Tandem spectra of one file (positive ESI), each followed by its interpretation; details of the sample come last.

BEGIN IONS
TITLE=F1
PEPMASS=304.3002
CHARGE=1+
91.0544 100 C7H7+
92.0590 6
212.2371 92 C14H30N+ (C7H8 lost)
213.2393 12
304.2993 72 C21H38N+ (precursor)
END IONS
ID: Composition C21H38N+; not identified further. Class: Benzene and substituted derivatives. Estimated probability 1.00. Observed at 6.8 min.

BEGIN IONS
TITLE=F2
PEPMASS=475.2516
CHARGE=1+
86.0976 8
101.0723 7
105.0664 55 C3H9N2O2+
106.0683 11
126.0543 7 C6H8NO2+
130.0493 23 C5H8NO3+
147.0752 81
148.0780 9
164.0339 16 C8H6NO3+
181.0616 26
188.1019 8 C7H14N3O3+
197.1303 14
199.0693 19
216.0979 100 C8H14N3O4+
217.1007 12
260.1574 29
261.1658 7 C9H21N6O3+
312.1590 8
END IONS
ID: C19H35N6O8+; most likely C19H34N6O8 as [M+H]+. No structure assigned. Class: Polypeptides. Estimated probability 0.96. Observed at 0.5 min.
Possible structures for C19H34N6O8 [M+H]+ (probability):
CC(C)CC(NC(=O)C(CCC(N)=O)NC(=O)C(N)CO)C(=O)NC(CCC(N)=O)C(=O)O (in silico) 15%
CCC(C)C(NC(=O)C(CCC(N)=O)NC(=O)C(N)CO)C(=O)NC(CCC(N)=O)C(=O)O (in silico) 6%
something else 79%

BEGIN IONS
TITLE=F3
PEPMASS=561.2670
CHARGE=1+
130.0640 13
132.0809 5 C9H10N+
147.0764 12 C5H11N2O3+
159.0915 100 C10H11N2+
160.0944 12
170.0606 12 C11H8NO+
187.0856 4 C11H11N2O+
201.1229 23 C9H17N2O3+
229.1174 4 C10H17N2O4+
299.1027 10
316.1278 13
317.1304 3
333.1559 12 C16H21N4O4+
END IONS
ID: C26H37N6O8+; most likely C26H36N6O8 as [M+H]+. No structure assigned. Estimated probability 1.00. Observed at 3.7 min.
Possible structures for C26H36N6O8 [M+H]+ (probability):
CCC(C)C(NC(=O)C(N)CC(=O)O)C(=O)NC(Cc1c[nH]c2ccccc12)C(=O)NC(CCC(N)=O)C(=O)O (in silico) 11%
CC(C)CC(NC(=O)C(N)CC(=O)O)C(=O)NC(Cc1c[nH]c2ccccc12)C(=O)NC(CCC(N)=O)C(=O)O (in silico) 7%
something else 82%

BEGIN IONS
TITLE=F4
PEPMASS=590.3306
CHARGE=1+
70.0656 3
221.1034 34 C10H13N4O2+
229.1551 59 C11H21N2O3+
230.1573 7
249.0988 100 C11H13N4O3+
250.1004 14
334.1877 5 C16H24N5O3+
342.2383 4
362.1812 23 C17H24N5O4+
363.1861 6
590.3291 7 C28H44N7O7+ (precursor)
END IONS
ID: C28H44N7O7+; most likely C28H43N7O7 as [M+H]+. No structure assigned. Class: Polypeptides. Estimated probability 0.99. Observed at 4.1 min.

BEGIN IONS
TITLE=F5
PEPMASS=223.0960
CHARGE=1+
84.9609 3
135.0441 8 C8H7O2+ (C4H8O2 lost)
139.0393 28 C7H7O3+ (C5H8O lost)
152.0471 10 C8H8O3+•
153.0554 12 C8H9O3+ (C4H6O lost)
163.0748 20 C10H11O2+ (C2H4O2 lost)
177.0901 5 C11H13O2+ (CH2O2 lost)
181.0857 100 C10H13O3+ (C2H2O lost)
182.0874 8
200.9540 3
END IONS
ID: Composition C12H15O4+; not identified further. Estimated probability 1.00. Observed at 5.2 min.
Possible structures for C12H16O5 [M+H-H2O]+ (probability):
CMPF, CCCc1oc(CCC(=O)O)c(C(=O)O)c1C 30%
something else 70%

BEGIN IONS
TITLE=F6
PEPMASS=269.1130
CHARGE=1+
84.0450 4
91.0534 3 C7H7+ benzyl/tropylium
110.0705 8
119.0491 14 C8H7O+
123.0445 32 C7H7O2+
136.0757 100 C8H10NO+ tyrosine immonium
137.0763 4
147.0444 17 C9H7O2+
160.0753 6 C10H10NO+
165.0542 57 C9H9O3+ from *C(Cc1ccc(O)cc1)C(=O)O
166.0603 5
182.0800 16
223.1089 4
END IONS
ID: Neutral formula C12H16N2O5 ([M+H]+); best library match Ser-Tyr, SMILES NC(CO)C(=O)NC(Cc1ccc(O)cc1)C(=O)O. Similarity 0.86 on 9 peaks. Observed at 0.4 min.

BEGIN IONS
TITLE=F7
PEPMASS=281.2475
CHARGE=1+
69.0699 35 C5H9+
81.0703 49 C6H9+
83.0862 47 C6H11+
91.0542 37 C7H7+
93.0702 43 C7H9+
95.0857 100 C7H11+
97.0658 30
97.1015 57 C7H13+
105.0692 51 C8H9+
107.0846 66 C8H11+
109.1007 94 C8H13+
119.0857 67 C9H11+
121.1005 39 C9H13+
133.1013 79 C10H13+
135.1160 30 C10H15+
147.1178 59
149.1316 39 C11H17+
161.1335 39
END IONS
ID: Composition C18H33O2+; not identified further. Class: Fatty Acyls. Estimated probability 1.00. Observed at 8.5 min.

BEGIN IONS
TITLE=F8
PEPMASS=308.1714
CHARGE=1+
86.0965 6 C5H12N+
93.0457 5
95.0622 7
110.0708 100 C5H8N3+
121.0393 6 C6H5N2O+
166.0599 6
178.1332 52 C10H16N3+
179.1314 7
180.1179 10
184.1444 6 C9H18N3O+
206.1275 6
209.1062 6
223.1530 32
245.1421 9
251.1525 38
262.1686 11
290.1598 20 C14H20N5O2+ (H2O lost)
291.1605 7
END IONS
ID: C14H22N5O3+; most likely C14H21N5O3 as [M+H]+. No structure assigned. Estimated probability 0.94. Observed at 3.2 min.
Possible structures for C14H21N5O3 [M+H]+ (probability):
CC(C)CC1NC(=O)CNC(=O)C(Cc2cnc[nH]2)NC1=O (in silico) 11%
CC(C)CC1NC(=O)C(Cc2cnc[nH]2)NC(=O)CNC1=O (in silico) 9%
something else 80%

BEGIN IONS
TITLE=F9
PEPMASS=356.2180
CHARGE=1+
84.0448 27 C4H6NO+
86.0964 100 C5H12N+
87.0993 6
129.0649 12 C5H9N2O2+
132.1018 32 C6H14NO2+
141.0656 9 C6H9N2O2+
152.1074 4 C9H14NO+
197.1278 69 C10H17N2O2+
198.1311 9
225.1251 3
END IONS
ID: Composition C17H30N3O5+; not identified further. Estimated probability 1.00. Observed at 4.2 min.

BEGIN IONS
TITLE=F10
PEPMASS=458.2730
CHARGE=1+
70.0653 4 C4H8N+
112.0865 4
115.0855 4
185.0954 16 C13H13O+
192.0767 5 C9H10N3O2+
209.1065 11 C14H13N2+
210.1036 5
215.1380 82 C10H19N2O3+
216.1413 8
227.1140 98 C9H15N4O3+
228.1177 17
244.1386 36
245.1450 5
262.1512 5 C9H20N5O4+
354.2088 7 C11H28N7O6+
359.2014 12
372.0141 4
458.2724 100 C19H36N7O6+ (precursor)
END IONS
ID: C19H36N7O6+; most likely C19H35N7O6 as [M+H]+. No structure assigned. Class: Polypeptides. Estimated probability 0.97. Observed at 0.4 min.
Possible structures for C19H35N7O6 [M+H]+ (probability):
CC(C)C(NC(=O)C1CCCN1C(=O)C(CCCNC(=N)N)NC(=O)C(N)CO)C(=O)O (in silico) 20%
something else 80%

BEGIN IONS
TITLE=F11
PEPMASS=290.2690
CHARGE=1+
88.0753 22 C4H10NO+
118.0875 12
186.8284 4
242.2483 100 C15H32NO+ (CH4O2 lost)
243.2512 13
272.2578 10 C16H34NO2+ (H2O lost)
290.2692 60 C16H36NO3+ (precursor)
END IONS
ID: Best ion formula, uncertain: C16H36NO3+. Estimated probability 0.50. Observed at 5.8 min.
Possible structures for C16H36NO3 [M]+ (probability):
dodecyl-hydroxy-bis(2-hydroxyethyl)azanium, CCCCCCCCCCCC[N+](O)(CCO)CCO 43%
something else 57%

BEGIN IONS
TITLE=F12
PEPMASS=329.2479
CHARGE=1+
81.0695 49 C6H9+
91.0538 50 C7H7+
93.0698 61 C7H9+
105.0704 54 C8H9+
107.0852 52 C8H11+
117.0694 46 C9H9+
119.0847 67 C9H11+
121.1002 51 C9H13+
131.0849 90 C10H11+
133.1000 73
145.1002 100 C11H13+
147.1165 67 C11H15+
157.0998 45
159.1172 64 C12H15+
161.1331 74 C12H17+
173.1320 58 C13H17+
187.1489 42 C14H19+
329.2488 65 C22H33O2+ (precursor)
END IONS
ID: Composition C22H33O2+; not identified further. Estimated probability 1.00. Observed at 8.4 min.

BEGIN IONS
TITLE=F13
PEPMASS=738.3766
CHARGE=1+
120.0806 31 C8H10N+
155.0807 12 C7H11N2O2+
159.0922 28
185.0910 14 C8H13N2O3+
213.0875 10
269.1248 16
270.1093 19
280.1299 11
326.1708 15
389.1830 17 C19H25N4O5+
390.1960 10
417.1783 10 C23H23N5O3+•
434.2024 100 C29H25FN3+
435.2055 25
447.2204 28
560.3062 25
584.2741 10 C32H36N6O5+•
728.3339 12
END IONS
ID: Level 4: C41H48FN7O5 | [M+H]+. Observed at 4.3 min.

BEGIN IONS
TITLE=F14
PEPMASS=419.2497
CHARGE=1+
72.0806 9 C4H10N+
74.0607 21 C3H8NO+
86.0963 51 C5H12N+
87.1010 6
100.0751 4 C5H10NO+
106.0501 6 C3H8NO3+
173.1262 5
185.1654 100 C10H21N2O+
186.1658 6
189.0830 13
201.1228 8 C9H17N2O3+
207.0975 59 C7H15N2O5+
213.1597 33 C11H21N2O2+
214.1609 4
217.0825 11 C8H13N2O5+
258.9556 5
288.1534 9
314.2001 8
END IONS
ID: C18H35N4O7+; most likely C18H34N4O7 as [M+H]+. No structure assigned. Estimated probability 0.97. Observed at 0.9 min.

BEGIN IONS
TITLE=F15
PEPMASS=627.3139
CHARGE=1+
70.0653 10 C4H8N+
126.0547 8 C6H8NO2+
169.1337 44 C9H17N2O+
195.1120 7 C10H15N2O2+
197.1284 31 C10H17N2O2+
199.1084 17 C9H15N2O3+
227.1033 30
316.1289 13 C16H18N3O4+
324.1560 13 C15H22N3O5+
334.1406 5
342.1671 12
431.1929 40 C21H27N4O6+
432.1960 11
528.2450 100 C26H34N5O7+ (C5H9NO lost)
529.2487 32
530.2527 7
624.0338 16
627.3135 18 C31H43N6O8+ (precursor)
END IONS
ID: C31H43N6O8+; most likely C31H42N6O8 as [M+H]+. No structure assigned. Class: Polypeptides. Estimated probability 0.96. Observed at 3.8 min.
Possible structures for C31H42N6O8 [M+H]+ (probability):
CC(C)C(N)C(=O)N1CCCC1C(=O)N1CCCC1C(=O)NC(CCC(=O)O)C(=O)NC(Cc1c[nH]c2ccccc12)C(=O)O (in silico) 23%
something else 77%

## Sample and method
Organism: Homo sapiens
Acquired on: maXis
Method: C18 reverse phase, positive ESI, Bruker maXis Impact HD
Clinical group: healthy
Extract: ethanol-water (9:1)
Material: blood plasma
Study: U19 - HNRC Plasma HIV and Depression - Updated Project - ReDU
